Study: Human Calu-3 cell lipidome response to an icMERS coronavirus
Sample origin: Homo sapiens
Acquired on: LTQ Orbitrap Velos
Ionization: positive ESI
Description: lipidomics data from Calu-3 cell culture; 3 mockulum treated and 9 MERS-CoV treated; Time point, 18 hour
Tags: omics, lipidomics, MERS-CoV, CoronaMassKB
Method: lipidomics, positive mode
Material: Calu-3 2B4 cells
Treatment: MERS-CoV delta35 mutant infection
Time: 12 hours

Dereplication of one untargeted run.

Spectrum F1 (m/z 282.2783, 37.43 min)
> 15 %: m/z 247.2419 [C18H31+ (H2O + NH3 lost)],265.2523 [C18H33O+ (NH3 lost)],282.2790 [C18H36NO+ (precursor)]
≤ 15 %: m/z 95.0852 [C7H11+],97.1009 [C7H13+],109.1009 [C8H13+],111.1166 [C8H15+],114.0911 [C6H12NO+],121.1010 [C9H13+],128.1069 [C7H14NO+],135.1168 [C10H15+],142.1226 [C8H16NO+],149.1324 [C11H17+],163.1480
-> [M+H]+ of FA 18:1 amide, C18H35NO; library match, given at the level the spectrum supports. The chain is known only by its carbons and double bonds. Class: fatty acid amide.

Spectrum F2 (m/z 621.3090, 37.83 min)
> 15 %: m/z 223.0517 [C11H12O3P+],271.2054 [C19H27O+],279.1140 [C15H20O3P+],335.1768 [C19H28O3P+],433.1536 [C19H31O7P2+],453.1222 [C21H27O7P2+],509.1848 [C25H35O7P2+],621.3091 [C33H51O7P2+ (precursor)]
≤ 15 %: m/z 159.0802 [C11H11O+],213.1637 [C16H21+],215.1429 [C15H19O+],243.1741 [C17H23O+],397.0600 [C17H19O7P2+],565.2479 [C29H43O7P2+ (C4H8 lost)]
-> Likely formula C33H50O7P2 ([M+H]+, ion C33H51O7P2+). Class: Benzene and substituted derivatives.
Structure candidates for C33H50O7P2 [M+H]+, most likely first: CC(C)(C)c1ccc(OP2OCC3(CO2)COP(=O)(Oc2ccc(C(C)(C)C)cc2C(C)(C)C)OC3)c(C(C)(C)C)c1 (0.30); CC(C)(C)c1ccc(OP2(=O)OCC3(CO2)COP(=O)(c2ccc(C(C)(C)C)cc2C(C)(C)C)OC3)c(C(C)(C)C)c1 (in silico) (0.04); none of these (0.66)

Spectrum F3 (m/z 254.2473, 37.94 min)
> 15 %: m/z 219.2106 [C16H27+ (H2O + NH3 lost)],237.2211 [C16H29O+ (NH3 lost)],254.2475 [C16H32NO+ (precursor)]
≤ 15 %: m/z 95.0851 [C7H11+],97.1008 [C7H13+],100.0754 [C5H10NO+],109.1009 [C8H13+],114.0911 [C6H12NO+],121.1009 [C9H13+],128.1068 [C7H14NO+],135.1167 [C10H15+],142.1224 [C8H16NO+],149.1323,163.1479
-> Likely formula C16H31NO ([M+H]+, ion C16H32NO+).

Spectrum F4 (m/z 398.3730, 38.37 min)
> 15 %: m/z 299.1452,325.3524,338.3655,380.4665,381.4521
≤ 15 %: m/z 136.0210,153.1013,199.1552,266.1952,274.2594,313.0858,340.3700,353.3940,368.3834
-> No confident match or formula.

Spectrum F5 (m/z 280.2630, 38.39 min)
> 15 %: m/z 245.2262 [C18H29+ (H2O + NH3 lost)],263.2367 [C18H31O+ (NH3 lost)],280.2631 [C18H34NO+ (precursor)]
≤ 15 %: m/z 95.0852 [C7H11+],109.1008 [C8H13+],114.0912 [C6H12NO+],121.1010 [C9H13+],123.1166 [C9H15+],128.1067 [C7H14NO+],135.1166 [C10H15+],149.1322 [C11H17+],151.1481 [C11H19+],165.1637 [C12H21+],179.1792 [C13H23+]
-> Ion formula C18H34NO+; adduct and structure open. Class: Fatty Acyls.

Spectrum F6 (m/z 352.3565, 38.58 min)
> 15 %: m/z 317.3197 [C23H41+ (H2O + NH3 lost)],335.3300 [C23H43O+ (NH3 lost)],352.3571 [C23H46NO+ (precursor)]
≤ 15 %: m/z 95.0851 [C7H11+],97.1008 [C7H13+],111.1166 [C8H15+],114.0911 [C6H12NO+],128.1069 [C7H14NO+],135.1165 [C10H15+],142.1225 [C8H16NO+],149.1323 [C11H17+],156.1380 [C9H18NO+],163.1480 [C12H19+],170.1535 [C10H20NO+]
-> Likely formula C23H45NO ([M+H]+, ion C23H46NO+). Class: Fatty Acyls.

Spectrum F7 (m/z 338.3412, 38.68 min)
> 15 %: m/z 303.3043 [C22H39+ (H2O + NH3 lost)],321.3148 [C22H41O+ (NH3 lost)],338.3412 [C22H44NO+ (precursor)]
≤ 15 %: m/z 95.0851,97.1008 [C7H13+],109.1008 [C8H13+],111.1166 [C8H15+],114.0911 [C6H12NO+],121.1010 [C9H13+],128.1068 [C7H14NO+],135.1167 [C10H15+],142.1225 [C8H16NO+],149.1323 [C11H17+],163.1481 [C12H19+]
-> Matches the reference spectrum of FA 22:1 amide: C22H43NO, ion [M+H]+. Class: fatty acid amide.

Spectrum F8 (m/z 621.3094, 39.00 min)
> 15 %: m/z 215.1431 [C15H19O+],223.0518 [C11H12O3P+],271.2056 [C19H27O+],279.1143 [C15H20O3P+],335.1771 [C19H28O3P+],433.1539 [C19H31O7P2+],453.1224 [C21H27O7P2+],509.1852 [C25H35O7P2+],621.3094 [C33H51O7P2+ (precursor)]
≤ 15 %: m/z 159.0804 [C11H11O+],213.1639 [C16H21+],243.1738 [C17H23O+],377.0917 [C15H23O7P2+],565.2480 [C29H43O7P2+ (C4H8 lost)]
-> Likely formula C33H50O7P2 ([M+H]+, ion C33H51O7P2+). Class: Benzene and substituted derivatives.
Structure candidates for C33H50O7P2 [M+H]+, most likely first: CC(C)(C)c1ccc(OP2OCC3(CO2)COP(=O)(Oc2ccc(C(C)(C)C)cc2C(C)(C)C)OC3)c(C(C)(C)C)c1 (0.30); CC(C)(C)c1ccc(OP2(=O)OCC3(CO2)COP(=O)(c2ccc(C(C)(C)C)cc2C(C)(C)C)OC3)c(C(C)(C)C)c1 (in silico) (0.04); none of these (0.66)

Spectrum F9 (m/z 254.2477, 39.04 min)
> 15 %: m/z 219.2107 [C16H27+ (H2O + NH3 lost)],237.2212 [C16H29O+ (NH3 lost)],254.2475 [C16H32NO+ (precursor)]
≤ 15 %: m/z 97.1009 [C7H13+],100.0755 [C5H10NO+],109.1009 [C8H13+],114.0912 [C6H12NO+],121.1010 [C9H13+],123.1167 [C9H15+],128.1069 [C7H14NO+],135.1167 [C10H15+],142.1227 [C8H16NO+],149.1323,163.1479
-> Likely formula C16H31NO ([M+H]+, ion C16H32NO+). Class: Fatty Acyls.

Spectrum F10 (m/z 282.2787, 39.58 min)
> 15 %: m/z 247.2421 [C18H31+ (H2O + NH3 lost)],265.2525 [C18H33O+ (NH3 lost)],282.2791 [C18H36NO+ (precursor)]
≤ 15 %: m/z 95.0852 [C7H11+],97.1009 [C7H13+],109.1010 [C8H13+],111.1167 [C8H15+],114.0912 [C6H12NO+],121.1011 [C9H13+],128.1069 [C7H14NO+],135.1169 [C10H15+],142.1227 [C8H16NO+],149.1324 [C11H17+],163.1481
-> C18H35NO, seen as [M+H]+: FA 18:1 amide.

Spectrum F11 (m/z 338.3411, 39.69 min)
> 15 %: m/z 97.1009 [C7H13+],303.3045 [C22H39+ (H2O + NH3 lost)],321.3150 [C22H41O+ (NH3 lost)],338.3415 [C22H44NO+ (precursor)]
≤ 15 %: m/z 95.0852,109.1010 [C8H13+],111.1167 [C8H15+],114.0912 [C6H12NO+],121.1010 [C9H13+],128.1069 [C7H14NO+],135.1168 [C10H15+],142.1226 [C8H16NO+],149.1325 [C11H17+],163.1480 [C12H19+]
-> C22H43NO, seen as [M+H]+: FA 22:1 amide. Double-bond position and branching are not determined.

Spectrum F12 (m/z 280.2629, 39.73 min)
> 15 %: m/z 245.2262 [C18H29+ (H2O + NH3 lost)],263.2367 [C18H31O+ (NH3 lost)],280.2631 [C18H34NO+ (precursor)]
≤ 15 %: m/z 95.0852 [C7H11+],109.1009 [C8H13+],123.1165 [C9H15+],128.1068 [C7H14NO+],142.1227 [C8H16NO+],149.1323 [C11H17+],161.1324,163.1478 [C12H19+],165.1636 [C12H21+],175.1479,179.1788 [C13H23+]
-> Ion formula C18H34NO+; adduct and structure open.
